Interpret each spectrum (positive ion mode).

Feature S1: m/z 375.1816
- 81.0711 [383] <C6H9+>
- 95.0865 [418] <C7H11+>
- 107.0863 [398] <C8H11+>
- 109.0657 [370] <C7H9O+>
- 109.1020 [346] <C8H13+>
- 119.0862 [358] <C9H11+>
- 123.0814 [326]
- 133.1018 [318]
- 157.1019 [358] <C12H13+>
- 161.0966 [302] <C11H13O+>
- 173.0972 [310] <C12H13O+>
- 269.1545 [363] <C18H21O2+ (loss of C3H6O4)>
- 311.1651 [373] <C20H23O3+ (loss of CH2O2 + H2O)>
- 315.1608 [345] <C19H23O4+ (loss of C2H4O2)>
- 329.1763 [522] <C20H25O4+ (loss of CH2O2)>
- 357.1346 [304]
- 357.1718 [505] <C21H25O5+ (loss of H2O)>
- 375.1827 [999] <C21H27O6+ precursor>
Assignment: The ion is C21H27O6+. Elutes at 426 s.

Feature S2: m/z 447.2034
- 81.0710 [820] <C6H9+>
- 83.0501 [696] <C5H7O+>
- 93.0711 [861] <C7H9+>
- 95.0500 [801] <C6H7O+>
- 95.0866 [721] <C7H11+>
- 97.0658 [761] <C6H9O+>
- 105.0710 [765] <C8H9+>
- 107.0864 [987] <C8H11+>
- 109.0656 [883] <C7H9O+>
- 109.1021 [729] <C8H13+>
- 119.0863 [886] <C9H11+>
- 121.0654 [701] <C8H9O+>
- 123.0811 [759]
- 133.1019 [919]
- 145.1016 [682] <C11H13+>
- 147.0811 [694] <C10H11O+>
- 429.1906 [702]
- 447.2059 [999] <C24H31O8+ precursor>
Assignment: The ion is C24H31O8+. Elutes at 426 s.

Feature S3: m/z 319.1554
- 81.0710 [272] <C6H9+>
- 93.0709 [229] <C7H9+>
- 95.0864 [228] <C7H11+>
- 107.0864 [224] <C8H11+>
- 119.0863 [233] <C9H11+>
- 145.1017 [247] <C11H13+ (loss of C7H10O5)>
- 157.1016 [291] <C12H13+ (loss of C6H10O5)>
- 159.1173 [258] <C12H15+ (loss of C6H8O5)>
- 171.1174 [344] <C13H15+ (loss of C5H8O5)>
- 213.1285 [316] <C15H17O+ (loss of C3H6O4)>
- 227.1441 [252] <C16H19O+ (loss of C2H4O4)>
- 231.1391 [264] <C15H19O2+ (loss of C3H4O3)>
- 241.1232 [297] <C16H17O2+ (loss of C2H6O3)>
- 255.1392 [306] <C17H19O2+ (loss of CH2O2 + H2O)>
- 259.1339 [330] <C16H19O3+ (loss of C2H4O2)>
- 273.1502 [493] <C17H21O3+ (loss of CH2O2)>
- 301.1452 [505] <C18H21O4+ (loss of H2O)>
- 319.1563 [999] <C18H23O5+ precursor>
Assignment: The ion is C18H23O5+. Elutes at 427 s.

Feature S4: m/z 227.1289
- 81.0710 [171] <C6H9+ (loss of C6H10O4)>
- 85.0295 [152] <C4H5O2+ (loss of C8H14O2)>
- 93.0709 [182] <C7H9+ (loss of C5H10O4)>
- 107.0501 [194] <C7H7O+ (loss of C5H12O3)>
- 107.0864 [196] <C8H11+ (loss of C4H8O4)>
- 121.1020 [331]
- 123.0812 [253]
- 139.1123 [163] <C9H15O+ (loss of C3H4O3)>
- 145.1019 [209] <C11H13+ (loss of CH6O4)>
- 149.0969 [232] <C10H13O+ (loss of C2H6O3)>
- 155.0863 [218] <C12H11+ (loss of H8O4)>
- 163.1125 [187] <C11H15O+ (loss of CH2O2 + H2O)>
- 167.0714 [173] <C9H11O3+ (loss of C3H8O)>
- 167.1075 [622] <C10H15O2+ (loss of C2H4O2)>
- 173.0969 [465] <C12H13O+ (loss of 3 H2O)>
- 191.1075 [999] <C12H15O2+ (loss of 2 H2O)>
- 209.1176 [299] <C12H17O3+ (loss of H2O)>
- 227.1285 [265] <C12H19O4+ precursor>
Assignment: Ion C12H19O4+, likely [M+H]+ of C12H18O4; structure open. Elutes at 429 s.

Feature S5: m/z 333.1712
- 93.0709 [283] <C7H9+>
- 95.0864 [275] <C7H11+>
- 107.0864 [309] <C8H11+>
- 119.0863 [282] <C9H11+>
- 133.1017 [270]
- 157.1019 [299] <C12H13+ (loss of C7H12O5)>
- 159.1174 [268] <C12H15+ (loss of C7H10O5)>
- 167.0710 [474] <C9H11O3+ (loss of C10H14O2)>
- 171.1172 [275] <C13H15+ (loss of C6H10O5)>
- 199.1127 [263] <C14H15O+ (loss of C5H10O4)>
- 227.1074 [279] <C15H15O2+ (loss of C4H10O3)>
- 227.1435 [283] <C16H19O+ (loss of C3H6O4)>
- 269.1546 [408] <C18H21O2+ (loss of CH2O2 + H2O)>
- 273.1495 [292] <C17H21O3+ (loss of C2H4O2)>
- 287.1655 [529] <C18H23O3+ (loss of CH2O2)>
- 315.1248 [261]
- 315.1611 [515] <C19H23O4+ (loss of H2O)>
- 333.1716 [999] <C19H25O5+ precursor>
Assignment: The ion is C19H25O5+. Elutes at 430 s.

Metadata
Listed for the study as a whole: Synechococcus, environmental samples
Acquired on: Q Exactive
This injection: method: Pos mode, MS2
Title: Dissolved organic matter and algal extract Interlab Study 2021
